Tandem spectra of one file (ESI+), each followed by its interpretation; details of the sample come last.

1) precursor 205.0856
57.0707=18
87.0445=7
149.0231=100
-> Ion formula C12H13O3+; adduct and structure open. Retention 511 s. Collision energy 30.
Chance of each structure for C12H14O4 [M+H-H2O]+: 27% Monobutyl phthalate, CCCCOC(=O)c1ccccc1C(=O)O; 5% Diethyl phthalate, CCOC(=O)c1ccccc1C(=O)OCC; 68% not listed
Peak formulas, by exact mass: 57.0707: C4H9+; 87.0445: C4H7O2+; 149.0231: C8H5O3+ (loss of C4H8)

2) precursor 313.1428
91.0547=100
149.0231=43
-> [M+H]+ of C19H20O4: Benzyl butyl phthalate, CCCCOC(=O)c1ccccc1C(=O)OCc1ccccc1, or an isomer much like it. Class: Benzene and substituted derivatives. Retention 506 s. Collision energy 30.
Chance of each structure for C19H20O4 [M+H]+: 94% Benzyl butyl phthalate, CCCCOC(=O)c1ccccc1C(=O)OCc1ccccc1; 6% not listed
Peak formulas, by exact mass: 91.0547: C7H7+; 149.0231: C8H5O3+

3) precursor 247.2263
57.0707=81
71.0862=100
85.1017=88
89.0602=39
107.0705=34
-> Ion formula C14H31O3+; adduct and structure open. Retention 503 s. Collision energy 30.
Peak formulas, by exact mass: 57.0707: C4H9+; 71.0862: C5H11+; 85.1017: C6H13+; 107.0705: C4H11O3+

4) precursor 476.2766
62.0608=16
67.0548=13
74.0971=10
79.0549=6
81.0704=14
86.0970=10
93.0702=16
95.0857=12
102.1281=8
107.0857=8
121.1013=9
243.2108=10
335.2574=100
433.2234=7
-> Fragments are those of a lysophosphatidylethanolamine. Mass fits LPE 18:3, C23H42NO7P, as [M+H]+. Retention 532 s. Collision energy 30.
Peak formulas, by exact mass: 62.0608: C2H8NO+; 67.0548: C5H7+; 74.0971: C4H12N+; 79.0549: C6H7+; 81.0704: C6H9+; 93.0702: C7H9+; 95.0857: C7H11+; 102.1281: C6H16N+; 107.0857: C8H11+; 121.1013: C9H13+; 243.2108: C18H27+

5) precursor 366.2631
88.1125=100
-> The ion is best explained as C21H36NO4+. Retention 509 s. Collision energy 30.
Peak formulas, by exact mass: 88.1125: C5H14N+

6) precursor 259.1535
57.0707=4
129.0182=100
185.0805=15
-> Ion C13H23O5+, likely [M+H]+ of C13H22O5; structure open. Retention 512 s. Collision energy 30.
Chance of each structure for C13H22O5 [M+H]+: 13% bis(2-methylpropyl) 3-oxopentanedioate, CC(C)COC(=O)CC(=O)CC(=O)OCC(C)C; 8% dibutyl 3-oxopentanedioate, CCCCOC(=O)CC(=O)CC(=O)OCCCC; 6% dibutyl 2-acetylpropanedioate, CCCCOC(=O)C(C(C)=O)C(=O)OCCCC; 5% bis(2-methylpropyl) 2-acetylpropanedioate, CC(=O)C(C(=O)OCC(C)C)C(=O)OCC(C)C; 68% not listed
Peak formulas, by exact mass: 57.0707: C4H9+; 129.0182: C5H5O4+; 185.0805: C9H13O4+ (loss of C4H10O)

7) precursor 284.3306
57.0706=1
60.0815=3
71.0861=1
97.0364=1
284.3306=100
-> Ion formula C19H42N+; adduct and structure open. Class: Organonitrogen compounds. Retention 516 s. Collision energy 30.
Peak formulas, by exact mass: 57.0706: C4H9+; 60.0815: C3H10N+; 71.0861: C5H11+; 284.3306: precursor

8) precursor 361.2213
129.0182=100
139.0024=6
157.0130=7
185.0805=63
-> [M+H]+ of Tributyl citrate (C18H32O7); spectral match. CCCCOC(=O)CC(O)(CC(=O)OCCCC)C(=O)OCCCC Regioisomers cannot be ruled out by MS2. Belongs to Organic acids and derivatives / Carboxylic acids and derivatives. Retention 506 s. Collision energy 30.
Peak formulas, by exact mass: 129.0182: C5H5O4+; 157.0130: C6H5O5+; 185.0805: C9H13O4+

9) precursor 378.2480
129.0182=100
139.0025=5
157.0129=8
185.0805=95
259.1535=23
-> Level 2: Tributyl citrate | C18H32O7 | [M+NH4]+ | CCCCOC(=O)CC(O)(CC(=O)OCCCC)C(=O)OCCCC. Class: Organic acids and derivatives > Carboxylic acids and derivatives. Retention 507 s. Collision energy 30.
Peak formulas, by exact mass: 129.0182: C5H5O4+; 157.0129: C6H5O5+; 185.0805: C9H13O4+

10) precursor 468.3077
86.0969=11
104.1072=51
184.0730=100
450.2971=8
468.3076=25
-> Lipid: LPC 14:0 (C22H46NO7P, [M+H]+). Retention 512 s. Collision energy 30.
Peak formulas, by exact mass: 86.0969: C5H12N+; 104.1072: C5H14NO+; 184.0730: C5H15NO4P+; 468.3076: precursor

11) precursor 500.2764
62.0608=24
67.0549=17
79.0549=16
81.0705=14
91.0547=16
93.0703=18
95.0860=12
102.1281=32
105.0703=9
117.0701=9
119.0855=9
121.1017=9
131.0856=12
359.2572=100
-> lysophosphatidylethanolamine; LPE 20:5; C25H42NO7P; [M+H]+. Retention 528 s. Collision energy 30.
Peak formulas, by exact mass: 62.0608: C2H8NO+; 67.0549: C5H7+; 79.0549: C6H7+; 81.0705: C6H9+; 91.0547: C7H7+; 93.0703: C7H9+; 95.0860: C7H11+; 102.1281: C6H16N+; 105.0703: C8H9+; 117.0701: C9H9+; 119.0855: C9H11+; 121.1017: C9H13+; 131.0856: C10H11+

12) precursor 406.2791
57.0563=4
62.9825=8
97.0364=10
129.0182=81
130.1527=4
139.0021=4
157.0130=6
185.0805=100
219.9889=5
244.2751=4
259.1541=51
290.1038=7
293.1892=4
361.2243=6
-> Ion C20H40NO7+, likely [M+NH4]+ of C20H36O7; structure open. Retention 511 s. Collision energy 30.
Chance of each structure for C20H36O7 [M+NH4]+: 28% CCCCCCOC(=O)C(O)(CC(=O)OCCCC)CC(=O)OCCCC; 15% CCCCCCOC(=O)CC(O)(CC(=O)OCCCC)C(=O)OCCCC (in silico); 4% tributyl 2-ethoxypropane-1,2,3-tricarboxylate, CCCCOC(=O)CC(CC(=O)OCCCC)(OCC)C(=O)OCCCC; 53% not listed
Peak formulas, by exact mass: 129.0182: C5H5O4+; 157.0130: C6H5O5+; 185.0805: C9H13O4+; 259.1541: C13H23O5+

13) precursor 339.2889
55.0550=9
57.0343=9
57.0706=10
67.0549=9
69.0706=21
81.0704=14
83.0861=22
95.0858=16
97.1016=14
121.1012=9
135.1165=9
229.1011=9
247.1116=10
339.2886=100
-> Ion formula C21H39O3+; adduct and structure open. Class: Glycerolipids. May be an in-source fragment. Retention 535 s. Collision energy 30.
Peak formulas, by exact mass: 55.0550: C4H7+; 57.0343: C3H5O+; 57.0706: C4H9+; 67.0549: C5H7+; 69.0706: C5H9+; 81.0704: C6H9+; 83.0861: C6H11+; 95.0858: C7H11+; 97.1016: C7H13+; 121.1012: C9H13+; 135.1165: C10H15+; 339.2886: precursor

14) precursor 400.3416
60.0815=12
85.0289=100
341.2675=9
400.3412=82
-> Ion formula C23H46NO4+; adduct and structure open. Class: Fatty Acyls. Retention 537 s. Collision energy 30.
Peak formulas, by exact mass: 60.0815: C3H10N+; 85.0289: C4H5O2+; 400.3412: precursor

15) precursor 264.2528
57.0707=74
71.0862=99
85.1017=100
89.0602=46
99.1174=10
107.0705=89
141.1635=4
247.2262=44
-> Ion C14H34NO3+, likely [M+NH4]+ of C14H30O3; structure open. Retention 504 s. Collision energy 30.
Chance of each structure for C14H30O3 [M+NH4]+: 24% 2-(2-decoxyethoxy)ethanol, CCCCCCCCCCOCCOCCO; 8% 2-[2-(8-methylnonoxy)ethoxy]ethanol, CC(C)CCCCCCCOCCOCCO; 4% 2-[2-(7-methylnonoxy)ethoxy]ethanol, CCC(C)CCCCCCOCCOCCO; 64% not listed
Peak formulas, by exact mass: 57.0707: C4H9+; 71.0862: C5H11+; 85.1017: C6H13+; 99.1174: C7H15+; 107.0705: C4H11O3+; 141.1635: C10H21+

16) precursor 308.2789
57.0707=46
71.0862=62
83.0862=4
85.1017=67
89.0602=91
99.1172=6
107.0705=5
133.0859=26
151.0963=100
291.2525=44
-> Ion C16H38NO4+, likely [M+NH4]+ of C16H34O4; structure open. Class: Organooxygen compounds. Retention 501 s. Collision energy 30.
Chance of each structure for C16H34O4 [M+NH4]+: 49% 2-[2-(2-decoxyethoxy)ethoxy]ethanol, CCCCCCCCCCOCCOCCOCCO; 14% 2-[2-[2-(8-methylnonoxy)ethoxy]ethoxy]ethanol, CC(C)CCCCCCCOCCOCCOCCO; 6% 2-[2-[2-(3-methylnonoxy)ethoxy]ethoxy]ethanol, CCCCCCC(C)CCOCCOCCOCCO; 4% 2-[2-[2-(7-methylnonoxy)ethoxy]ethoxy]ethanol, CCC(C)CCCCCCOCCOCCOCCO; 27% not listed
Peak formulas, by exact mass: 57.0707: C4H9+; 71.0862: C5H11+; 83.0862: C6H11+; 85.1017: C6H13+; 99.1172: C7H15+; 107.0705: C4H11O3+; 151.0963: C6H15O4+

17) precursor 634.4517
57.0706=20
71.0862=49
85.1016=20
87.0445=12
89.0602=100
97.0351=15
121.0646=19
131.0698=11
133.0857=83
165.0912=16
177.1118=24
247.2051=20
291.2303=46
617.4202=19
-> Putatively Nonoxynol-9 (C33H60O10, [M+NH4]+): CCCCCCCCCc1ccc(OCCOCCOCCOCCOCCOCCOCCOCCOCCO)cc1 Stereochemistry is not determined. Retention 525 s. Collision energy 30.
Peak formulas, by exact mass: 57.0706: C4H9+ (piece *CCCC); 71.0862: C5H11+ (piece *CCCCC); 85.1016: C6H13+ (piece *CCCCCC); 87.0445: C4H7O2+; 89.0602: C4H9O2+ (piece *CCOCCO); 121.0646: C8H9O+; 131.0698: C6H11O3+; 133.0857: C6H13O3+ (piece *CCOCCOCCO); 165.0912: C10H13O2+; 177.1118: C8H17O4+ (piece *CCOCCOCCOCCO)

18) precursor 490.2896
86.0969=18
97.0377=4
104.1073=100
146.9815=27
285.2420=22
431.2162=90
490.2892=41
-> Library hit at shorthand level: LPC 14:0 | C22H46NO7P | [M+Na]+. Class: lysophosphatidylcholine. Retention 514 s. Collision energy 30.
Peak formulas, by exact mass: 86.0969: C5H12N+; 104.1073: C5H14NO+; 146.9815: C2H5NaO4P+; 490.2892: precursor

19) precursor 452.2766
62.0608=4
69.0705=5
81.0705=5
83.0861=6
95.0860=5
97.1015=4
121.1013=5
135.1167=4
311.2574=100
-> lysophosphatidylethanolamine; LPE 16:1; C21H42NO7P; [M+H]+. Retention 531 s. Collision energy 30.
Peak formulas, by exact mass: 62.0608: C2H8NO+; 69.0705: C5H9+; 81.0705: C6H9+; 83.0861: C6H11+; 95.0860: C7H11+; 97.1015: C7H13+; 121.1013: C9H13+; 135.1167: C10H15+

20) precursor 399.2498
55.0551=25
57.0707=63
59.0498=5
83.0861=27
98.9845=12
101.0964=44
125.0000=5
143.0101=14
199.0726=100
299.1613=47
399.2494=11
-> C18H39O7P, seen as [M+H]+; assigned to Tri(butoxyethyl)phosphate, CCCCOCCOP(=O)(OCCOCCCC)OCCOCCCC. Class: Organic phosphoric acids and derivatives. Retention 511 s. Collision energy 30.
Chance of each structure for C18H39O7P [M+H]+: 97% Tri(butoxyethyl)phosphate, CCCCOCCOP(=O)(OCCOCCCC)OCCOCCCC; 3% not listed
Peak formulas, by exact mass: 55.0551: C4H7+; 57.0707: C4H9+ (piece *CCCC); 59.0498: C3H7O+; 83.0861: C6H11+; 98.9845: H4O4P+; 101.0964: C6H13O+ (piece *CCOCCCC); 125.0000: C2H6O4P+; 143.0101: C2H8O5P+; 199.0726: C6H16O5P+; 399.2494: precursor

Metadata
Species: Mus musculus
Mass spectrometer: Thermo Q Exactive Plus Orbitrap
Study design: Mouse N2A cells lacking Piezo1 were transfected with an empty tdTomato vector (mock), TMEM120A or TMEM120B. Lipid profiles were compared to test whether TMEM120A changes cellular lipid content, which could explain its inhibition of PIEZO2 channels.
Run details: strain: N2A Piezo1 knockout cell line; method: positive ionization, reversed phase lipidomics; material: Neuro2A cells; time: 48 hours after transfection; chromatography: Reversed phase; Agilent InfinityLab Poroshell 120 EC-C18 (100 x 3mm,2.7um)
Project: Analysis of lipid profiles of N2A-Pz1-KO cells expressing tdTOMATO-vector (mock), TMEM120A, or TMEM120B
